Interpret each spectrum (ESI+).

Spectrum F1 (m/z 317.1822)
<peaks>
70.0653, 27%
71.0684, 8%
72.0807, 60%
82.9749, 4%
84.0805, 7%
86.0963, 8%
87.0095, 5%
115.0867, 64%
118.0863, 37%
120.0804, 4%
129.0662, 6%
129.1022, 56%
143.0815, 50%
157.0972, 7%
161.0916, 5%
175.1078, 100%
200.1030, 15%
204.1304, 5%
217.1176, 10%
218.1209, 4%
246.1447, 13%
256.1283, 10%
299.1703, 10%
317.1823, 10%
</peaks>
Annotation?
Ion C13H25N4O5+, likely [M+H]+ of C13H24N4O5; structure open. Likely class: Polypeptides. tR 1.5 min.
Candidates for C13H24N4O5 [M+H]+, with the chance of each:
  22% CC(N)C(=O)NC(C)C(=O)NCC(=O)NC(C(=O)O)C(C)C (in silico)
  78% not listed
Assigned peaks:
  m/z 317.1823 C13H25N4O5+ precursor
  m/z 299.1703 C13H23N4O4+
  m/z 256.1283 C11H18N3O4+
  m/z 246.1447 C10H20N3O4+
  m/z 217.1176 C9H17N2O4+
  m/z 200.1030 C8H14N3O3+
  m/z 175.1078 C7H15N2O3+
  m/z 161.0916 C6H13N2O3+
  m/z 157.0972 C7H13N2O2+
  m/z 143.0815 C6H11N2O2+
  m/z 129.1022 C6H13N2O+
  m/z 129.0662 C5H9N2O2+
  m/z 120.0804 C8H10N+
  m/z 118.0863 C5H12NO2+
  m/z 115.0867 C5H11N2O+
  m/z 86.0963 C5H12N+
  m/z 84.0805 C5H10N+
  m/z 72.0807 C4H10N+
  m/z 70.0653 C4H8N+

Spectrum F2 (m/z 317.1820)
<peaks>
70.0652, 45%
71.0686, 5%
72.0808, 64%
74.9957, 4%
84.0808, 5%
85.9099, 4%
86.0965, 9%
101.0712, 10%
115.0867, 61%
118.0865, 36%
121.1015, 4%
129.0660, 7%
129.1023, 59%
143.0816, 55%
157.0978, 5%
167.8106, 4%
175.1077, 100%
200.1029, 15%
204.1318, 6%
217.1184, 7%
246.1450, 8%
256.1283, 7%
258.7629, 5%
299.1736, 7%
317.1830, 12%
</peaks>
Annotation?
Ion C13H25N4O5+, likely [M+H]+ of C13H24N4O5; structure open. Likely class: Polypeptides. tR 1.9 min.
Candidates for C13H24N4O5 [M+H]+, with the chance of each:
  22% CC(N)C(=O)NC(C)C(=O)NCC(=O)NC(C(=O)O)C(C)C (in silico)
  78% not listed
Assigned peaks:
  m/z 317.1830 C13H25N4O5+ precursor
  m/z 256.1283 C11H18N3O4+
  m/z 246.1450 C10H20N3O4+
  m/z 217.1184 C9H17N2O4+
  m/z 200.1029 C8H14N3O3+
  m/z 175.1077 C7H15N2O3+
  m/z 157.0978 C7H13N2O2+
  m/z 143.0816 C6H11N2O2+
  m/z 129.1023 C6H13N2O+
  m/z 129.0660 C5H9N2O2+
  m/z 121.1015 C9H13+
  m/z 118.0865 C5H12NO2+
  m/z 115.0867 C5H11N2O+
  m/z 101.0712 C4H9N2O+
  m/z 86.0965 C5H12N+
  m/z 84.0808 C5H10N+
  m/z 72.0808 C4H10N+
  m/z 70.0652 C4H8N+

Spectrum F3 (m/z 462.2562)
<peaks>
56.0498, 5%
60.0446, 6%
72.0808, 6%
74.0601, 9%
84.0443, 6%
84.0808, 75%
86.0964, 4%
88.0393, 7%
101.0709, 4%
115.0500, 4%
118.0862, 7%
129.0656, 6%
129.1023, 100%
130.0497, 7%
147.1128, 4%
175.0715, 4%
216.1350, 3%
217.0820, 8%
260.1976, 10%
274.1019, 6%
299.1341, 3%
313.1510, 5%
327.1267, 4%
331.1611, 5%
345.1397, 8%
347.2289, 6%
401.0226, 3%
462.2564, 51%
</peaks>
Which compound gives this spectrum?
Ion C19H36N5O8+, likely [M+H]+ of C19H35N5O8; structure open. Likely class: Polypeptides. tR 1.9 min.
Candidates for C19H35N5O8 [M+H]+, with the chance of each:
  14% CC(C)CC(NC(=O)C(CCCCN)NC(=O)C(CO)NC(=O)C(N)CC(=O)O)C(=O)O (in silico)
  7% CCC(C)C(NC(=O)C(CCCCN)NC(=O)C(CO)NC(=O)C(N)CC(=O)O)C(=O)O (in silico)
  79% not listed
Assigned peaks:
  m/z 462.2564 C19H36N5O8+ precursor
  m/z 347.2289 C15H31N4O5+
  m/z 345.1397 C13H21N4O7+
  m/z 331.1611 C13H23N4O6+
  m/z 313.1510 C13H21N4O5+
  m/z 260.1976 C12H26N3O3+
  m/z 217.0820 C8H13N2O5+
  m/z 147.1128 C6H15N2O2+
  m/z 130.0497 C5H8NO3+
  m/z 129.1023 C6H13N2O+
  m/z 129.0656 C5H9N2O2+
  m/z 118.0862 C5H12NO2+
  m/z 101.0709 C4H9N2O+
  m/z 88.0393 C3H6NO2+
  m/z 86.0964 C5H12N+
  m/z 84.0808 C5H10N+
  m/z 84.0443 C4H6NO+
  m/z 74.0601 C3H8NO+
  m/z 72.0808 C4H10N+
  m/z 60.0446 C2H6NO+
  m/z 56.0498 C3H6N+

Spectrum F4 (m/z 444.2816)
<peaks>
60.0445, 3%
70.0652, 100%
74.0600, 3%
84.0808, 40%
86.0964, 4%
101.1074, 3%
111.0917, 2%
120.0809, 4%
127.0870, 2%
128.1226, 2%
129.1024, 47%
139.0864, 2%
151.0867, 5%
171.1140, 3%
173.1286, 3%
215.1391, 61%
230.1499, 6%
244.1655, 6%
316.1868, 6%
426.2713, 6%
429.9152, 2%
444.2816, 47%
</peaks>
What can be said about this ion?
Ion C20H38N5O6+, likely [M+H]+ of C20H37N5O6; structure open. tR 1.7 min.
Candidates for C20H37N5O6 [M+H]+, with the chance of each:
  17% CC(C)C(NC(=O)C1CCCN1C(=O)C(NC(=O)C(N)CCCCN)C(C)O)C(=O)O (in silico)
  83% not listed
Assigned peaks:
  m/z 444.2816 C20H38N5O6+ precursor
  m/z 426.2713 C20H36N5O5+
  m/z 316.1868 C14H26N3O5+
  m/z 244.1655 C11H22N3O3+
  m/z 230.1499 C10H20N3O3+
  m/z 215.1391 C10H19N2O3+
  m/z 151.0867 C8H11N2O+
  m/z 129.1024 C6H13N2O+
  m/z 84.0808 C5H10N+
  m/z 70.0652 C4H8N+

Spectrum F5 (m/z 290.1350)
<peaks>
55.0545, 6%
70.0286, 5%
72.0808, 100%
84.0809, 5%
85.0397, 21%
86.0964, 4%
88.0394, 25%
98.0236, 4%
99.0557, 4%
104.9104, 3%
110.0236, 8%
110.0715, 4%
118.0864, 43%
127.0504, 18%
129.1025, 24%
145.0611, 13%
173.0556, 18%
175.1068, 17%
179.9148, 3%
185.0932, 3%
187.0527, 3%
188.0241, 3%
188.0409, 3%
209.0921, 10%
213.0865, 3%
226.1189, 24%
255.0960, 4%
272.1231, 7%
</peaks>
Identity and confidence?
Ion C11H20N3O6+, likely [M+H]+ of C11H19N3O6; structure open. Likely class: Polypeptides. tR 1.3 min.
Candidates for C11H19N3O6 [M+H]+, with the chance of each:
  43% Asp-Gly-Val, CC(C)C(NC(=O)CNC(=O)C(N)CC(=O)O)C(=O)O
  57% not listed
Assigned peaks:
  m/z 272.1231 C11H18N3O5+
  m/z 226.1189 C10H16N3O3+
  m/z 209.0921 C10H13N2O3+
  m/z 175.1068 C7H15N2O3+
  m/z 173.0556 C6H9N2O4+
  m/z 145.0611 C5H9N2O3+
  m/z 129.1025 C6H13N2O+
  m/z 127.0504 C5H7N2O2+
  m/z 118.0864 C5H12NO2+
  m/z 110.0236 C5H4NO2+
  m/z 99.0557 C4H7N2O+
  m/z 88.0394 C3H6NO2+
  m/z 85.0397 C3H5N2O+
  m/z 84.0809 C5H10N+
  m/z 72.0808 C4H10N+
  m/z 70.0286 C3H4NO+
  m/z 55.0545 C4H7+

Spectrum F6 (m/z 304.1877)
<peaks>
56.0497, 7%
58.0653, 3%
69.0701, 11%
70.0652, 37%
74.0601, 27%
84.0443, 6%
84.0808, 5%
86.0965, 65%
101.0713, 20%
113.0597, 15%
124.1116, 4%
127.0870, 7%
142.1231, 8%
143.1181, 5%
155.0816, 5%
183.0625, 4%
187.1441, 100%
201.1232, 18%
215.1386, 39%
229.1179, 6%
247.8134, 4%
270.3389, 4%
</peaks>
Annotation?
Ion C13H26N3O5+, likely [M+H]+ of C13H25N3O5; structure open. Likely class: Polypeptides. tR 2.0 min.
Candidates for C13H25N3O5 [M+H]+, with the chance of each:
  29% Thr-Leu-Ala, CC(C)CC(NC(=O)C(N)C(C)O)C(=O)NC(C)C(=O)O
  12% Thr-Ile-Ala, CCC(C)C(NC(=O)C(N)C(C)O)C(=O)NC(C)C(=O)O
  59% not listed
Assigned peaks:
  m/z 229.1179 C10H17N2O4+
  m/z 215.1386 C10H19N2O3+
  m/z 201.1232 C9H17N2O3+
  m/z 187.1441 C9H19N2O2+
  m/z 155.0816 C7H11N2O2+
  m/z 143.1181 C7H15N2O+
  m/z 142.1231 C8H16NO+
  m/z 127.0870 C6H11N2O+
  m/z 124.1116 C8H14N+
  m/z 113.0597 C6H9O2+
  m/z 101.0713 C4H9N2O+
  m/z 86.0965 C5H12N+
  m/z 84.0808 C5H10N+
  m/z 84.0443 C4H6NO+
  m/z 74.0601 C3H8NO+
  m/z 70.0652 C4H8N+
  m/z 69.0701 C5H9+
  m/z 56.0497 C3H6N+

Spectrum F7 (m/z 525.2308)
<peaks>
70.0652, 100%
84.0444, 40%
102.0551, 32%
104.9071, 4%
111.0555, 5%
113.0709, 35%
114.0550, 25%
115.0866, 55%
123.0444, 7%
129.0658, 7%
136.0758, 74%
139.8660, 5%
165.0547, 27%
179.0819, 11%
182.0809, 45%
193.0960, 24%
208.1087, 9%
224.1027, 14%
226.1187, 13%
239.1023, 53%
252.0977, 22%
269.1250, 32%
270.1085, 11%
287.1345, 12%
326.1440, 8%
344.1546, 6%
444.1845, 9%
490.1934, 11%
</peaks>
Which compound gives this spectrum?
Ion C22H33N6O9+, likely [M+H]+ of C22H32N6O9; structure open. Likely class: Polypeptides. tR 2.0 min.
Candidates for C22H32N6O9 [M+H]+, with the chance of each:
  22% NC(=O)NCCCC(NC(=O)C(N)CCC(=O)O)C(=O)NCC(=O)NC(Cc1ccc(O)cc1)C(=O)O (in silico)
  78% not listed
Assigned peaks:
  m/z 490.1934 C22H28N5O8+
  m/z 326.1440 C12H24NO9+
  m/z 270.1085 C11H16N3O5+
  m/z 269.1250 C11H17N4O4+
  m/z 252.0977 C11H14N3O4+
  m/z 239.1023 C11H15N2O4+
  m/z 226.1187 C10H16N3O3+
  m/z 224.1027 C10H14N3O3+
  m/z 208.1087 C10H14N3O2+
  m/z 193.0960 C8H11N5O+•
  m/z 182.0809 C9H12NO3+
  m/z 179.0819 C9H11N2O2+
  m/z 165.0547 C9H9O3+
  m/z 136.0758 C8H10NO+
  m/z 129.0658 C5H9N2O2+
  m/z 123.0444 C7H7O2+
  m/z 115.0866 C5H11N2O+
  m/z 114.0550 C5H8NO2+
  m/z 113.0709 C5H9N2O+
  m/z 111.0555 C5H7N2O+
  m/z 102.0551 C4H8NO2+
  m/z 84.0444 C4H6NO+
  m/z 70.0652 C4H8N+

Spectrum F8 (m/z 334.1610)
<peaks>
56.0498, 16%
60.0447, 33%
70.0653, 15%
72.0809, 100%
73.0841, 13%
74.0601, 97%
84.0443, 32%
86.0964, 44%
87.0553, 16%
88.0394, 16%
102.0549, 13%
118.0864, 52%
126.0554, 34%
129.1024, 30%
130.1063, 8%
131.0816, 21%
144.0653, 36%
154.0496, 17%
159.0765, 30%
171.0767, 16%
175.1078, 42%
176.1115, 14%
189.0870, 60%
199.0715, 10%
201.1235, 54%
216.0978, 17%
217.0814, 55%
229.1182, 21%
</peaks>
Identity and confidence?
Ion C13H24N3O7+, likely [M+H]+ of C13H23N3O7; structure open. tR 1.4 min.
Candidates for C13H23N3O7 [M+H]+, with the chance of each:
  5% Thr-Asp-Val, CC(C)C(NC(=O)C(CC(=O)O)NC(=O)C(N)C(C)O)C(=O)O
  5% Asp-Thr-Val, CC(C)C(NC(=O)C(NC(=O)C(N)CC(=O)O)C(C)O)C(=O)O
  90% not listed
Assigned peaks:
  m/z 229.1182 C10H17N2O4+
  m/z 217.0814 C8H13N2O5+
  m/z 216.0978 C8H14N3O4+
  m/z 201.1235 C9H17N2O3+
  m/z 199.0715 C8H11N2O4+
  m/z 189.0870 C7H13N2O4+
  m/z 175.1078 C7H15N2O3+
  m/z 171.0767 C7H11N2O3+
  m/z 159.0765 C6H11N2O3+
  m/z 154.0496 C7H8NO3+
  m/z 144.0653 C6H10NO3+
  m/z 131.0816 C5H11N2O2+
  m/z 129.1024 C6H13N2O+
  m/z 126.0554 C6H8NO2+
  m/z 118.0864 C5H12NO2+
  m/z 102.0549 C4H8NO2+
  m/z 88.0394 C3H6NO2+
  m/z 87.0553 C3H7N2O+
  m/z 86.0964 C5H12N+
  m/z 84.0443 C4H6NO+
  m/z 74.0601 C3H8NO+
  m/z 72.0809 C4H10N+
  m/z 70.0653 C4H8N+
  m/z 60.0447 C2H6NO+
  m/z 56.0498 C3H6N+

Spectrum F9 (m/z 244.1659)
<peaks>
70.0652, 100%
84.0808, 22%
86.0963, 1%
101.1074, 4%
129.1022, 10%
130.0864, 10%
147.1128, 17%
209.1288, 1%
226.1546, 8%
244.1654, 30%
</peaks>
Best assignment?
The ion is C11H22N3O3+. Likely class: Carboxylic acids and derivatives. tR 1.3 min.
Assigned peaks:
  m/z 244.1654 C11H22N3O3+ precursor
  m/z 226.1546 C11H20N3O2+
  m/z 147.1128 C6H15N2O2+
  m/z 130.0864 C6H12NO2+
  m/z 129.1022 C6H13N2O+
  m/z 84.0808 C5H10N+
  m/z 70.0652 C4H8N+

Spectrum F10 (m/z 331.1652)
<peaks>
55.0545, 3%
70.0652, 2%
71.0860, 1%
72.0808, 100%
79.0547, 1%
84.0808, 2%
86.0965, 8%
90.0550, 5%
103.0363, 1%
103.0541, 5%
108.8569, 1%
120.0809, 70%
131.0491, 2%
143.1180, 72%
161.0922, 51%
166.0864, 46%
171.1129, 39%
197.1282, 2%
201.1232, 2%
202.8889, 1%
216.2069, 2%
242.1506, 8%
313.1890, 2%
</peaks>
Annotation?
The ion is C18H23N2O4+. Likely class: Carboxylic acids and derivatives. tR 1.6 min.
Candidates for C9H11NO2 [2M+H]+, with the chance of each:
  23% Phenylalanine, NC(Cc1ccccc1)C(=O)O
  77% not listed
Assigned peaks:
  m/z 171.1129 C8H15N2O2+
  m/z 166.0864 C9H12NO2+
  m/z 161.0922 C6H13N2O3+
  m/z 143.1180 C7H15N2O+
  m/z 120.0809 C8H10N+
  m/z 103.0541 C8H7+
  m/z 90.0550 C3H8NO2+
  m/z 86.0965 C5H12N+
  m/z 72.0808 C4H10N+

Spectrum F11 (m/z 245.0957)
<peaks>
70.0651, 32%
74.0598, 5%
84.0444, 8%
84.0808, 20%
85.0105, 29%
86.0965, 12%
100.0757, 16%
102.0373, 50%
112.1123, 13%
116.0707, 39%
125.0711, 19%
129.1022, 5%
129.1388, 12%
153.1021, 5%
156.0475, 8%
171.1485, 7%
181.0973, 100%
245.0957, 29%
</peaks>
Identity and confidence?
Ion C10H17N2O3S+, likely [M+H]+ of C10H16N2O3S; structure open. tR 1.8 min.
Assigned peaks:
  m/z 245.0957 C10H17N2O3S+ precursor
  m/z 181.0973 C9H13N2O2+
  m/z 156.0475 C7H10NOS+
  m/z 153.1021 C8H13N2O+
  m/z 129.1388 C7H17N2+
  m/z 129.1022 C6H13N2O+
  m/z 125.0711 C6H9N2O+
  m/z 116.0707 C5H10NO2+
  m/z 112.1123 C7H14N+
  m/z 102.0373 C4H8NS+
  m/z 100.0757 C5H10NO+
  m/z 86.0965 C5H12N+
  m/z 85.0105 C4H5S+
  m/z 84.0808 C5H10N+
  m/z 84.0444 C4H6NO+
  m/z 74.0598 C3H8NO+
  m/z 70.0651 C4H8N+

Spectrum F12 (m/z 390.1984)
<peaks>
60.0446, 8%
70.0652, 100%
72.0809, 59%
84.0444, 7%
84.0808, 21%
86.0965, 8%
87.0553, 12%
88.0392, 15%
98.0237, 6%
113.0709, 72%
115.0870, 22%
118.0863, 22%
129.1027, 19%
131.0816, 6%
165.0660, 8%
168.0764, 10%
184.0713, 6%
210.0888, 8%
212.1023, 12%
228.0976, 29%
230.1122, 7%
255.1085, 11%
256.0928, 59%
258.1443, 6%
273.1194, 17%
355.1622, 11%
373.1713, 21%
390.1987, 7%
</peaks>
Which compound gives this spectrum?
Ion C15H28N5O7+, likely [M+H]+ of C15H27N5O7; structure open. Likely class: Carboxylic acids and derivatives. tR 1.4 min.
Candidates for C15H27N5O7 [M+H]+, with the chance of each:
  12% CC(C)C(NC(=O)C(CCCNC(N)=O)NC(=O)C(N)CC(=O)O)C(=O)O (in silico)
  88% not listed
Assigned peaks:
  m/z 390.1987 C15H28N5O7+ precursor
  m/z 373.1713 C15H25N4O7+
  m/z 355.1622 C15H23N4O6+
  m/z 273.1194 C10H17N4O5+
  m/z 258.1443 C11H20N3O4+
  m/z 256.0928 C10H14N3O5+
  m/z 255.1085 C10H15N4O4+
  m/z 228.0976 C9H14N3O4+
  m/z 212.1023 C9H14N3O3+
  m/z 184.0713 C7H10N3O3+
  m/z 168.0764 C7H10N3O2+
  m/z 165.0660 C8H9N2O2+
  m/z 131.0816 C5H11N2O2+
  m/z 129.1027 C6H13N2O+
  m/z 118.0863 C5H12NO2+
  m/z 115.0870 C5H11N2O+
  m/z 113.0709 C5H9N2O+
  m/z 98.0237 C4H4NO2+
  m/z 88.0392 C3H6NO2+
  m/z 87.0553 C3H7N2O+
  m/z 86.0965 C5H12N+
  m/z 84.0808 C5H10N+
  m/z 84.0444 C4H6NO+
  m/z 72.0809 C4H10N+
  m/z 70.0652 C4H8N+
  m/z 60.0446 C2H6NO+

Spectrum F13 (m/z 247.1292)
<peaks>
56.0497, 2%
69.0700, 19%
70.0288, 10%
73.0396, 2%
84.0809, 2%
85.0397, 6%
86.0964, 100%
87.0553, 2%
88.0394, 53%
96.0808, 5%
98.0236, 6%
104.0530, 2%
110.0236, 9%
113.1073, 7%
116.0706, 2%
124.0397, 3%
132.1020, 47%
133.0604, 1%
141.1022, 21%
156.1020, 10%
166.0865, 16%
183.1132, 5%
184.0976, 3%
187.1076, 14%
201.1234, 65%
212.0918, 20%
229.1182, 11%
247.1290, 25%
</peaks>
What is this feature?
Ion C10H19N2O5+, likely [M+H]+ of C10H18N2O5; structure open. tR 2.0 min.
Candidates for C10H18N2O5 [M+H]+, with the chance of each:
  43% beta-Aspartylleucine, CC(C)CC(NC(=O)CC(N)C(=O)O)C(=O)O
  3% Asp-Ile, CCC(C)C(NC(=O)C(N)CC(=O)O)C(=O)O
  54% not listed
Assigned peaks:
  m/z 247.1290 C10H19N2O5+ precursor
  m/z 229.1182 C10H17N2O4+
  m/z 212.0918 C10H14NO4+
  m/z 201.1234 C9H17N2O3+
  m/z 187.1076 C8H15N2O3+
  m/z 183.1132 C9H15N2O2+
  m/z 166.0865 C9H12NO2+
  m/z 156.1020 C8H14NO2+
  m/z 141.1022 C7H13N2O+
  m/z 132.1020 C6H14NO2+
  m/z 113.1073 C6H13N2+
  m/z 110.0236 C5H4NO2+
  m/z 98.0236 C4H4NO2+
  m/z 96.0808 C6H10N+
  m/z 88.0394 C3H6NO2+
  m/z 86.0964 C5H12N+
  m/z 85.0397 C3H5N2O+
  m/z 70.0288 C3H4NO+
  m/z 69.0700 C5H9+

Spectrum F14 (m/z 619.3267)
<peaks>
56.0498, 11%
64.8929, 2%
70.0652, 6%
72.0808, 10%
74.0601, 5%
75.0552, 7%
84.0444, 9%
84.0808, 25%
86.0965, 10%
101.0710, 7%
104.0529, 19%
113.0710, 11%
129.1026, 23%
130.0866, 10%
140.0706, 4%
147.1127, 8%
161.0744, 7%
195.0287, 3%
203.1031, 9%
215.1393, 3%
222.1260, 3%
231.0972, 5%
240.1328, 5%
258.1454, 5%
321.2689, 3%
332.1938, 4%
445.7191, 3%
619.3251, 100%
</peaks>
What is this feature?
Ion C25H47N8O8S+, likely [M+H]+ of C25H46N8O8S; structure open. Likely class: Polypeptides. tR 1.7 min.
Assigned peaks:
  m/z 619.3251 C25H47N8O8S+ precursor
  m/z 332.1938 C13H26N5O5+
  m/z 321.2689 C15H37N4OS+
  m/z 240.1328 C9H16N6O2+•
  m/z 231.0972 C9H15N2O5+
  m/z 215.1393 C10H19N2O3+
  m/z 161.0744 C6H13N2OS+
  m/z 147.1127 C6H15N2O2+
  m/z 140.0706 C7H10NO2+
  m/z 130.0866 C6H12NO2+
  m/z 129.1026 C6H13N2O+
  m/z 113.0710 C5H9N2O+
  m/z 104.0529 C4H10NS+
  m/z 101.0710 C4H9N2O+
  m/z 86.0965 C5H12N+
  m/z 84.0808 C5H10N+
  m/z 84.0444 C4H6NO+
  m/z 75.0552 C2H7N2O+
  m/z 74.0601 C3H8NO+
  m/z 72.0808 C4H10N+
  m/z 70.0652 C4H8N+
  m/z 56.0498 C3H6N+

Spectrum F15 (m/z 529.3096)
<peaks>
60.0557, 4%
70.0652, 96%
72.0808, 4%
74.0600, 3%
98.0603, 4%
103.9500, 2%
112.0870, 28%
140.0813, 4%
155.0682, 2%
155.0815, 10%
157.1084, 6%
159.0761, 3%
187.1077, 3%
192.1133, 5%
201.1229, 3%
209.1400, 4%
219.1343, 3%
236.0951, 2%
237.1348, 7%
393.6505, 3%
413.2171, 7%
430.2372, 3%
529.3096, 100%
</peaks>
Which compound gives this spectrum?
Ion C22H41N8O7+, likely [M+H]+ of C22H40N8O7; structure open. Likely class: Polypeptides. tR 1.4 min.
Candidates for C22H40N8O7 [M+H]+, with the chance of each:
  11% CC(C)C(NC(=O)C(NC(=O)CNC(=O)C1CCCN1C(=O)C(N)CCCNC(=N)N)C(C)O)C(=O)O (in silico)
  89% not listed
Assigned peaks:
  m/z 529.3096 C22H41N8O7+ precursor
  m/z 237.1348 C11H17N4O2+
  m/z 192.1133 C10H14N3O+
  m/z 157.1084 C6H13N4O+
  m/z 155.0815 C7H11N2O2+
  m/z 112.0870 C5H10N3+
  m/z 98.0603 C5H8NO+
  m/z 70.0652 C4H8N+

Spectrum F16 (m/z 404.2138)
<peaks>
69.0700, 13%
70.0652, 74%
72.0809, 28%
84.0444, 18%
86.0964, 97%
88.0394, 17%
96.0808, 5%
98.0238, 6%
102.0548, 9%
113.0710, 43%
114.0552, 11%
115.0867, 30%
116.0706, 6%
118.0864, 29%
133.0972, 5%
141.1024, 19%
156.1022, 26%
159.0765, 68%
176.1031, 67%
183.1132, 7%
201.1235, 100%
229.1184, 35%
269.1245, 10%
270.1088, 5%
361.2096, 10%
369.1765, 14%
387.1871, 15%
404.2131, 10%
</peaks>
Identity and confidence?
Ion C16H30N5O7+, likely [M+H]+ of C16H29N5O7; structure open. tR 1.6 min.
Candidates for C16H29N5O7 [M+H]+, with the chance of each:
  11% CCC(C)C(NC(=O)C(N)CC(=O)O)C(=O)NC(CCCNC(N)=O)C(=O)O (in silico)
  3% CC(C)CC(NC(=O)C(N)CC(=O)O)C(=O)NC(CCCNC(N)=O)C(=O)O (in silico)
  86% not listed
Assigned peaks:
  m/z 404.2131 C16H30N5O7+ precursor
  m/z 387.1871 C16H27N4O7+
  m/z 369.1765 C16H25N4O6+
  m/z 361.2096 C15H29N4O6+
  m/z 270.1088 C11H16N3O5+
  m/z 269.1245 C11H17N4O4+
  m/z 229.1184 C10H17N2O4+
  m/z 201.1235 C9H17N2O3+
  m/z 183.1132 C9H15N2O2+
  m/z 176.1031 C6H14N3O3+
  m/z 159.0765 C6H11N2O3+
  m/z 156.1022 C8H14NO2+
  m/z 141.1024 C7H13N2O+
  m/z 133.0972 C5H13N2O2+
  m/z 118.0864 C5H12NO2+
  m/z 116.0706 C5H10NO2+
  m/z 115.0867 C5H11N2O+
  m/z 114.0552 C5H8NO2+
  m/z 113.0710 C5H9N2O+
  m/z 102.0548 C4H8NO2+
  m/z 98.0238 C4H4NO2+
  m/z 96.0808 C6H10N+
  m/z 88.0394 C3H6NO2+
  m/z 86.0964 C5H12N+
  m/z 84.0444 C4H6NO+
  m/z 72.0809 C4H10N+
  m/z 70.0652 C4H8N+
  m/z 69.0700 C5H9+

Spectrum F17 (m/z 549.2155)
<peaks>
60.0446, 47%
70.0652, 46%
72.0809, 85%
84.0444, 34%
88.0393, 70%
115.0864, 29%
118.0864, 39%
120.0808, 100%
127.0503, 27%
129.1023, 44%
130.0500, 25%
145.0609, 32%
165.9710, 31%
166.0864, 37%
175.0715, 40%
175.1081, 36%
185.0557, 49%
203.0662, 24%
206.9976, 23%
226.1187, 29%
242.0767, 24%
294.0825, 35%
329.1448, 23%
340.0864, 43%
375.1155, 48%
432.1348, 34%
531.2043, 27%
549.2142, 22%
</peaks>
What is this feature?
Ion C20H33N6O12+, likely [M+H]+ of C20H32N6O12; structure open. tR 1.7 min.
Candidates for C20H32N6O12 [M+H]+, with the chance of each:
  6% CC(C)C(NC(=O)CNC(=O)C(CC(=O)O)NC(=O)CNC(=O)C(CO)NC(=O)C(N)CC(=O)O)C(=O)O (in silico)
  4% CC(C)C(NC(=O)CNC(=O)C(CC(=O)O)NC(=O)CNC(=O)C(CC(=O)O)NC(=O)C(N)CO)C(=O)O (in silico)
  90% not listed
Assigned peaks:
  m/z 549.2142 C20H33N6O12+ precursor
  m/z 531.2043 C20H31N6O11+
  m/z 432.1348 C15H22N5O10+
  m/z 375.1155 C13H19N4O9+
  m/z 242.0767 C9H12N3O5+
  m/z 226.1187 C10H16N3O3+
  m/z 206.9976 C2H7O11+
  m/z 203.0662 C7H11N2O5+
  m/z 185.0557 C7H9N2O4+
  m/z 175.1081 C7H15N2O3+
  m/z 175.0715 C6H11N2O4+
  m/z 166.0864 C9H12NO2+
  m/z 145.0609 C5H9N2O3+
  m/z 130.0500 C5H8NO3+
  m/z 129.1023 C6H13N2O+
  m/z 127.0503 C5H7N2O2+
  m/z 120.0808 C8H10N+
  m/z 118.0864 C5H12NO2+
  m/z 115.0864 C5H11N2O+
  m/z 88.0393 C3H6NO2+
  m/z 84.0444 C4H6NO+
  m/z 72.0809 C4H10N+
  m/z 70.0652 C4H8N+
  m/z 60.0446 C2H6NO+

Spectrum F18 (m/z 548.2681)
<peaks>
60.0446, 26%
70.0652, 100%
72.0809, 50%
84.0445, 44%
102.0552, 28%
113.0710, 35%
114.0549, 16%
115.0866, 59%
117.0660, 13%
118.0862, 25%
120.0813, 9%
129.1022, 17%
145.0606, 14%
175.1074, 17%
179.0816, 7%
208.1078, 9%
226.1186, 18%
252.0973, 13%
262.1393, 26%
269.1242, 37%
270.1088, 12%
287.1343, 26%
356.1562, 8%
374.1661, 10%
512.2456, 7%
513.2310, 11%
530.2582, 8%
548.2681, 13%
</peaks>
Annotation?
Ion C21H38N7O10+, likely [M+H]+ of C21H37N7O10; structure open. Likely class: Polypeptides. tR 1.7 min.
Candidates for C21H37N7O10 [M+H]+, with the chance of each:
  12% CC(C)C(NC(=O)CNC(=O)C(CO)NC(=O)C(CCCNC(N)=O)NC(=O)C(N)CCC(=O)O)C(=O)O (in silico)
  88% not listed
Assigned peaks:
  m/z 548.2681 C21H38N7O10+ precursor
  m/z 530.2582 C21H36N7O9+
  m/z 513.2310 C21H33N6O9+
  m/z 512.2456 C21H34N7O8+
  m/z 374.1661 C14H24N5O7+
  m/z 262.1393 C10H20N3O5+
  m/z 252.0973 C11H14N3O4+
  m/z 226.1186 C10H16N3O3+
  m/z 208.1078 C10H14N3O2+
  m/z 179.0816 C9H11N2O2+
  m/z 175.1074 C7H15N2O3+
  m/z 145.0606 C5H9N2O3+
  m/z 129.1022 C6H13N2O+
  m/z 120.0813 C8H10N+
  m/z 118.0862 C5H12NO2+
  m/z 117.0660 C4H9N2O2+
  m/z 115.0866 C5H11N2O+
  m/z 114.0549 C5H8NO2+
  m/z 113.0710 C5H9N2O+
  m/z 102.0552 C4H8NO2+
  m/z 84.0445 C4H6NO+
  m/z 72.0809 C4H10N+
  m/z 70.0652 C4H8N+
  m/z 60.0446 C2H6NO+

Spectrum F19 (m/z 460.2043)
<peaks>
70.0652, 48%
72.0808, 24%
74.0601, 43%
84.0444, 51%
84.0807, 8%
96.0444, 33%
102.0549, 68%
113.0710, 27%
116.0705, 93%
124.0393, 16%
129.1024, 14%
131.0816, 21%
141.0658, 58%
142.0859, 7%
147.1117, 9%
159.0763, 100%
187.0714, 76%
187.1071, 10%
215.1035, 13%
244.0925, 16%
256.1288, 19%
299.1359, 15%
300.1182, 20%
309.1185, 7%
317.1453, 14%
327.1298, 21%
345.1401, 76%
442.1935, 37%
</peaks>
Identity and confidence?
Ion C18H30N5O9+, likely [M+H]+ of C18H29N5O9; structure open. Likely class: Polypeptides. tR 1.3 min.
Candidates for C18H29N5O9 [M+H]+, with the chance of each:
  12% CC(O)C(NC(=O)CNC(=O)C(CCC(=O)O)NC(=O)CN)C(=O)N1CCCC1C(=O)O (in silico)
  88% not listed
Assigned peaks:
  m/z 442.1935 C18H28N5O8+
  m/z 345.1401 C13H21N4O7+
  m/z 327.1298 C13H19N4O6+
  m/z 317.1453 C12H21N4O6+
  m/z 300.1182 C12H18N3O6+
  m/z 299.1359 C12H19N4O5+
  m/z 256.1288 C11H18N3O4+
  m/z 244.0925 C9H14N3O5+
  m/z 215.1035 C9H15N2O4+
  m/z 187.1071 C8H15N2O3+
  m/z 187.0714 C7H11N2O4+
  m/z 159.0763 C6H11N2O3+
  m/z 142.0859 C7H12NO2+
  m/z 141.0658 C6H9N2O2+
  m/z 131.0816 C5H11N2O2+
  m/z 129.1024 C6H13N2O+
  m/z 124.0393 C6H6NO2+
  m/z 116.0705 C5H10NO2+
  m/z 113.0710 C5H9N2O+
  m/z 102.0549 C4H8NO2+
  m/z 96.0444 C5H6NO+
  m/z 84.0807 C5H10N+
  m/z 84.0444 C4H6NO+
  m/z 74.0601 C3H8NO+
  m/z 72.0808 C4H10N+
  m/z 70.0652 C4H8N+

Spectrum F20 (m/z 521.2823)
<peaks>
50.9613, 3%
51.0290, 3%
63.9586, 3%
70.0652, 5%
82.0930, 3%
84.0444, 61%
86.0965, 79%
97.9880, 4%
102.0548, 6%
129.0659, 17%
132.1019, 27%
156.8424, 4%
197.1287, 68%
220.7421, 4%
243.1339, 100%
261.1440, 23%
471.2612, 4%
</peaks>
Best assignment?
The ion is C22H41N4O10+. tR 2.1 min.
Assigned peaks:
  m/z 261.1440 C11H21N2O5+
  m/z 243.1339 C11H19N2O4+
  m/z 197.1287 C10H17N2O2+
  m/z 132.1019 C6H14NO2+
  m/z 129.0659 C5H9N2O2+
  m/z 102.0548 C4H8NO2+
  m/z 86.0965 C5H12N+
  m/z 84.0444 C4H6NO+
  m/z 70.0652 C4H8N+

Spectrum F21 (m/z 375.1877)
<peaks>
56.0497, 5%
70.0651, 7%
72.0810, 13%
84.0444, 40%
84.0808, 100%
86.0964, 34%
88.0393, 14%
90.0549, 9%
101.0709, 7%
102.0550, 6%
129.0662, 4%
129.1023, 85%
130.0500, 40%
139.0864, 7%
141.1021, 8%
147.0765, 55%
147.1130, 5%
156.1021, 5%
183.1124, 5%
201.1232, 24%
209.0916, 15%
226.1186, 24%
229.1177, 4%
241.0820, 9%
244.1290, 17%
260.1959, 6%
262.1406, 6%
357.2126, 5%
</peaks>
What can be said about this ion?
Ion C15H27N4O7+, likely [M+H]+ of C15H26N4O7; structure open. tR 1.3 min.
Assigned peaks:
  m/z 262.1406 C10H20N3O5+
  m/z 260.1959 C12H26N3O3+
  m/z 244.1290 C10H18N3O4+
  m/z 241.0820 C10H13N2O5+
  m/z 226.1186 C10H16N3O3+
  m/z 209.0916 C10H13N2O3+
  m/z 201.1232 C9H17N2O3+
  m/z 183.1124 C9H15N2O2+
  m/z 156.1021 C8H14NO2+
  m/z 147.1130 C6H15N2O2+
  m/z 147.0765 C5H11N2O3+
  m/z 141.1021 C7H13N2O+
  m/z 139.0864 C7H11N2O+
  m/z 130.0500 C5H8NO3+
  m/z 129.1023 C6H13N2O+
  m/z 129.0662 C5H9N2O2+
  m/z 102.0550 C4H8NO2+
  m/z 101.0709 C4H9N2O+
  m/z 90.0549 C3H8NO2+
  m/z 88.0393 C3H6NO2+
  m/z 86.0964 C5H12N+
  m/z 84.0808 C5H10N+
  m/z 84.0444 C4H6NO+
  m/z 72.0810 C4H10N+
  m/z 70.0651 C4H8N+
  m/z 56.0497 C3H6N+

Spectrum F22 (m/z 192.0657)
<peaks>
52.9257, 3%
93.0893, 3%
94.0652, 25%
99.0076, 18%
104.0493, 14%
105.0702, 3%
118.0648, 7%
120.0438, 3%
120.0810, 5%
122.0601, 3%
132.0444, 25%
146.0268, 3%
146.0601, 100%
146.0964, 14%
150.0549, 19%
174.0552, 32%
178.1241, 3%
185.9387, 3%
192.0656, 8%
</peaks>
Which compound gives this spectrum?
The ion is C10H10NO3+. tR 1.5 min.
Assigned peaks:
  m/z 192.0656 C10H10NO3+ precursor
  m/z 174.0552 C10H8NO2+
  m/z 150.0549 C8H8NO2+
  m/z 146.0601 C9H8NO+
  m/z 132.0444 C8H6NO+
  m/z 120.0810 C8H10N+
  m/z 118.0648 C8H8N+
  m/z 104.0493 C7H6N+
  m/z 99.0076 C4H3O3+
  m/z 94.0652 C6H8N+

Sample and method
Species: Homo sapiens
Mass spectrometer: Q Exactive
Treatment: before Trikafta
Clinical group: cystic fibrosis
Project: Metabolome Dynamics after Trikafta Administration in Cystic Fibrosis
